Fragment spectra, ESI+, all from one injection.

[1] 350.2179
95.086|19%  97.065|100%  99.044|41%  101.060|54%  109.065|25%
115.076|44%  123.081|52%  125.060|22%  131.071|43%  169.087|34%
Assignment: C16H32NO7+; most likely C16H28O7 as [M+NH4]+. No structure assigned. Eluted at 2.8 min.

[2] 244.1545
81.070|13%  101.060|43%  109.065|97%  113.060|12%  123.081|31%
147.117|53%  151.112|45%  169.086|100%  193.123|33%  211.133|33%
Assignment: C12H22NO4+; most likely C12H18O4 as [M+NH4]+. No structure assigned. Eluted at 2.7 min.

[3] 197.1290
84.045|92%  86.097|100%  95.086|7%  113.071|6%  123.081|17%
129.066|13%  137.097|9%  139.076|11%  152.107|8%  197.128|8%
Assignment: The ion is C10H17N2O2+. Class: Carboxylic acids and derivatives. Eluted at 2.3 min.
Ranked candidates: N-(2-hydroxy-3-methylbutyl)-5-oxopyrrolidine-2-carboxamide, CC(C)C(O)CNC(=O)C1CCC(=O)N1 as [M+H-H2O]+, p=0.06 | Fasoracetam, O=C1CCC(C(=O)N2CCCCC2)N1 as [M+H]+, p=0.06 | N-(3-hydroxypentyl)-5-oxopyrrolidine-2-carboxamide, CCC(O)CCNC(=O)C1CCC(=O)N1 as [M+H-H2O]+, p=0.03 | not listed, p=0.85

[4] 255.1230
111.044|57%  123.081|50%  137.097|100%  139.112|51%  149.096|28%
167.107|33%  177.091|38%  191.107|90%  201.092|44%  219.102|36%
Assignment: The ion is C13H19O5+. Eluted at 2.7 min.

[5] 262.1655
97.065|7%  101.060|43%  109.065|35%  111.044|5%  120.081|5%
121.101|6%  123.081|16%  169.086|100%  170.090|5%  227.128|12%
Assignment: C12H24NO5+; most likely C12H20O5 as [M+NH4]+. No structure assigned. Eluted at 2.1 min.

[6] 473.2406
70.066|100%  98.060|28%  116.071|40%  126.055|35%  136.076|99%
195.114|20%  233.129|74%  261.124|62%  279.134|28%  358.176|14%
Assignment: C24H33N4O6+; most likely C24H32N4O6 as [M+H]+. No structure assigned. Class: Polypeptides. Eluted at 2.2 min.
Ranked candidates for C24H32N4O6 [M+H]+: O=C(O)C1CCCN1C(=O)C(Cc1ccc(O)cc1)NC(=O)C1CCCN1C(=O)C1CCCN1 (in silico), p=0.23 | not listed, p=0.77

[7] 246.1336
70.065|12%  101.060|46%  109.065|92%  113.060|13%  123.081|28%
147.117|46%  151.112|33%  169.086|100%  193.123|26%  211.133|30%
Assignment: C11H20NO5+; most likely C11H16O5 as [M+NH4]+. No structure assigned. Eluted at 2.7 min.

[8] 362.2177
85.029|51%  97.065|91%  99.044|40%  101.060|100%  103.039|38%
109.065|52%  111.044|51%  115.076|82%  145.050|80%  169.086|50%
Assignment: C17H32NO7+; most likely C17H28O7 as [M+NH4]+. No structure assigned. Eluted at 2.8 min.
Ranked candidates for C17H28O7 [M+NH4]+: C=CCOCCOCC1OC2OC(C)(C)OC2C2OC(C)(C)OC12, p=0.05 | C=CCOCCOC1C(C2COC(C)(C)O2)OC2OC(C)(C)OC21, p=0.05 | C=CC(O)COC1(C)C(C2COC(C)(C)O2)OC2OC(C)(C)OC21, p=0.03 | CC1(C)OCC(C2OC(C)(C)OC2C2CC(C=O)OC(C)(C)O2)O1, p=0.03 | not listed, p=0.84

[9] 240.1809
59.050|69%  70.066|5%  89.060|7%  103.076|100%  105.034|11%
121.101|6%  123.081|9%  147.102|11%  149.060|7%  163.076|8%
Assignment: C10H22O5, seen as [M+NH4]+; assigned to Tetraglyme, COCCOCCOCCOCCOC. Class: Organooxygen compounds. Eluted at 2.4 min.
Ranked candidates for C10H22O5 [M+NH4]+: Tetraglyme, COCCOCCOCCOCCOC, p=0.93 | not listed, p=0.07

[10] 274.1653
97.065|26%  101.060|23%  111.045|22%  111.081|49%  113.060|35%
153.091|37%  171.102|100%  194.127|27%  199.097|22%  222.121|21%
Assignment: C13H24NO5+; most likely C13H20O5 as [M+NH4]+. No structure assigned. Eluted at 2.9 min.

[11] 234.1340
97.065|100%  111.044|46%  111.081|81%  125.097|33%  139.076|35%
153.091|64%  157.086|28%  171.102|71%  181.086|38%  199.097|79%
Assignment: The ion is C10H20NO5+. Eluted at 2.3 min.

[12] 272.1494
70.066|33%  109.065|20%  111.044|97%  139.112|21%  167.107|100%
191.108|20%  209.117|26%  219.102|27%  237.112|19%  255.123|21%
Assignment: The ion is C13H22NO5+. Eluted at 2.6 min.

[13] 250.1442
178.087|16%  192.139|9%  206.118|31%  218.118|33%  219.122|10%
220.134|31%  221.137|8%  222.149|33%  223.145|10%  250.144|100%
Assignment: The ion is C14H20NO3+. Eluted at 2.7 min.

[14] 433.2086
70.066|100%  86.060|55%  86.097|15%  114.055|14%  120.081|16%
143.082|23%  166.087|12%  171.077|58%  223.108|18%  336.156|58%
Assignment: C21H29N4O6+; most likely C21H28N4O6 as [M+H]+. No structure assigned. Eluted at 2.1 min.
Ranked candidates for C21H28N4O6 [M+H]+: O=C(CNC(=O)C1CC(O)CN1C(=O)C1CCCN1)NC(Cc1ccccc1)C(=O)O (in silico), p=0.21 | not listed, p=0.79

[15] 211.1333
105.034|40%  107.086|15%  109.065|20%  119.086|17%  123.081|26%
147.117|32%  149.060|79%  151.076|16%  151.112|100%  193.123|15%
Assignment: The ion is C12H19O3+. Eluted at 2.7 min.

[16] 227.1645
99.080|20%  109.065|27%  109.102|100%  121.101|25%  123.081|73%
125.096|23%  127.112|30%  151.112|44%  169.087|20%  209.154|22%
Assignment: C13H23O3+; most likely C13H22O3 as [M+H]+. No structure assigned. Eluted at 2.9 min.
Ranked candidates for C13H22O3 [M+H]+: 6,6-dimethyl-2,5,10-undecanetrione, CC(=O)CCCC(C)(C)C(=O)CCC(C)=O, p=0.19 | not listed, p=0.81

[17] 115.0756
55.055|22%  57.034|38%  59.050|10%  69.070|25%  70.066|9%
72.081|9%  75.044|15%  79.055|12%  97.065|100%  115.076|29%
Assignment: The ion is C6H11O2+. Eluted at 2.8 min.

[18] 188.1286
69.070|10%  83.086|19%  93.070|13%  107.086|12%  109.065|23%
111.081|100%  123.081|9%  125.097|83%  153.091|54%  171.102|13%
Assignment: The ion is C9H18NO3+. Class: Lactones. Eluted at 2.3 min.

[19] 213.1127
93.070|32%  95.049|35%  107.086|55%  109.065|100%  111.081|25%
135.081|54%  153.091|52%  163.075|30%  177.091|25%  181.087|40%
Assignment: Level 4: C11H17O4+. Eluted at 2.5 min.

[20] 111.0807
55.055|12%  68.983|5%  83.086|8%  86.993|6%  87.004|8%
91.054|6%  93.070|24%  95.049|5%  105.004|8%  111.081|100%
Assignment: The ion is C7H11O+. Eluted at 2.9 min.

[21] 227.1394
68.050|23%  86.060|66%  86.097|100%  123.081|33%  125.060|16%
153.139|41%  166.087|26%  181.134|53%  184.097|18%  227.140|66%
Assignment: C11H19N2O3+; most likely C11H18N2O3 as [M+H]+. No structure assigned. Class: Carboxylic acids and derivatives. Eluted at 2.0 min.
Ranked candidates for C11H18N2O3 [M+H]+: CC(C)CC1NC(=O)C2C(O)CCN2C1=O, p=0.18 | CC(C)CC1N=C(O)C2CCC(O)N2C1=O, p=0.08 | cyclo(2-Hydroxy-Pro-Leu), CC(C)CC1NC(=O)C2(O)CCCN2C1=O, p=0.07 | not listed, p=0.67

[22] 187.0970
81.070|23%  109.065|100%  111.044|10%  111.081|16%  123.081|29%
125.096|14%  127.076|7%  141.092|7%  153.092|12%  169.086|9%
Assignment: The ion is C9H15O4+. Eluted at 2.0 min.

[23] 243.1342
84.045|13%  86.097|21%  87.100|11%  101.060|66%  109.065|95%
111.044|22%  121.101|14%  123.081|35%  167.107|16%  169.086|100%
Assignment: C11H19N2O4+; most likely C11H18N2O4 as [M+H]+. No structure assigned. Eluted at 2.3 min.

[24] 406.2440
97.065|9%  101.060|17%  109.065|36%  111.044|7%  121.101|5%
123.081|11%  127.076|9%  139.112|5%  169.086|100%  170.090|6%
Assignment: C19H36NO8+; most likely C19H32O8 as [M+NH4]+. No structure assigned. Eluted at 2.8 min.

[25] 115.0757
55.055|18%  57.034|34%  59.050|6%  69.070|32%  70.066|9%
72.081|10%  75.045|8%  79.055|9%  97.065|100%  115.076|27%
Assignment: The ion is C6H11O2+. Eluted at 2.1 min.

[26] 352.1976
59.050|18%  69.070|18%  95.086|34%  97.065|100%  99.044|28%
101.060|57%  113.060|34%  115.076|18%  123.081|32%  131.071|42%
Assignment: C15H30NO8+; most likely C15H26O8 as [M+NH4]+. No structure assigned. Eluted at 2.9 min.

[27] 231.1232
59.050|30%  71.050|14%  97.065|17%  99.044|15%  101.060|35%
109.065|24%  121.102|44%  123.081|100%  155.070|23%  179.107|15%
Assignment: C11H19O5+; most likely C11H18O5 as [M+H]+. No structure assigned. Eluted at 2.5 min.

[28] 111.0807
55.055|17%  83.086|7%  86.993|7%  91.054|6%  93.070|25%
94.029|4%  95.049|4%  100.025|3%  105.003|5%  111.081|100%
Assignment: The ion is C7H11O+. Eluted at 2.3 min.

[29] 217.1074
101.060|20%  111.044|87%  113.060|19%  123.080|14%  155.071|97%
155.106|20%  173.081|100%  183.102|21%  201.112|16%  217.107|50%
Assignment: The ion is C10H17O5+. Eluted at 2.7 min.

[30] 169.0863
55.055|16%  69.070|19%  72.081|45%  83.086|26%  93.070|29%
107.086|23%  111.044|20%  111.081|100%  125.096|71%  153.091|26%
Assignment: The ion is C9H13O3+. Eluted at 2.1 min.

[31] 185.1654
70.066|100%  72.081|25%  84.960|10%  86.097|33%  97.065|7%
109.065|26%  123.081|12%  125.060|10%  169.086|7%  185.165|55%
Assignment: The ion is C10H21N2O+. Class: Carboxylic acids and derivatives. Eluted at 2.0 min.

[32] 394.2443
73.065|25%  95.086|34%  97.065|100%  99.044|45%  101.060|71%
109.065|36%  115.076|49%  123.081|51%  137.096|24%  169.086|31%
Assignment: C18H36NO8+; most likely C18H32O8 as [M+NH4]+. No structure assigned. Eluted at 2.9 min.

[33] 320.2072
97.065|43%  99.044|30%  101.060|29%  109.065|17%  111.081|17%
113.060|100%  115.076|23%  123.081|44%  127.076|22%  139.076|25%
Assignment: C15H30NO6+; most likely C15H26O6 as [M+NH4]+. No structure assigned. Eluted at 2.8 min.
Ranked candidates for C15H26O6 [M+NH4]+: CC1(C)OCC(C2OC(C)(C)OC2C2COC(C)(C)O2)O1, p=0.11 | not listed, p=0.89

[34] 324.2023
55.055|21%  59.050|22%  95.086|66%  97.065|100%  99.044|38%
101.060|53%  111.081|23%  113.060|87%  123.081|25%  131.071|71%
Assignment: C14H30NO7+; most likely C14H26O7 as [M+NH4]+. No structure assigned. Eluted at 2.8 min.

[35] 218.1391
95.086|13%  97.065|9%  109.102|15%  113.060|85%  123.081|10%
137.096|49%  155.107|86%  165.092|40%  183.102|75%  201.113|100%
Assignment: The ion is C10H20NO4+. Eluted at 2.9 min.

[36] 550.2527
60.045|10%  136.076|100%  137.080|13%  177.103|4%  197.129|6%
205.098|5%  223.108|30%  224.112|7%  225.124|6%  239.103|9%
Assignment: The ion is C25H36N5O9+. Eluted at 2.6 min.

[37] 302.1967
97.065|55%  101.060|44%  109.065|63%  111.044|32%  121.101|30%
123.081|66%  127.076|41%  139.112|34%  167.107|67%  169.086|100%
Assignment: C15H28NO5+; most likely C15H24O5 as [M+NH4]+. No structure assigned. Eluted at 2.9 min.

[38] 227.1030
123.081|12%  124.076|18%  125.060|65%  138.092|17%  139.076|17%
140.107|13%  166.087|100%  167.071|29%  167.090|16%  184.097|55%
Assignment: C10H15N2O4+; most likely C10H14N2O4 as [M+H]+. No structure assigned. Eluted at 2.3 min.

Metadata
Species: Homo sapiens
Instrument: Q Exactive
Material: tooth crown (enamel and dentin)
Method: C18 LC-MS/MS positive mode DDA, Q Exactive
Treatment: peroxymonosulfate bleaching
Study: phase 3 300 human teeth samples
Tags: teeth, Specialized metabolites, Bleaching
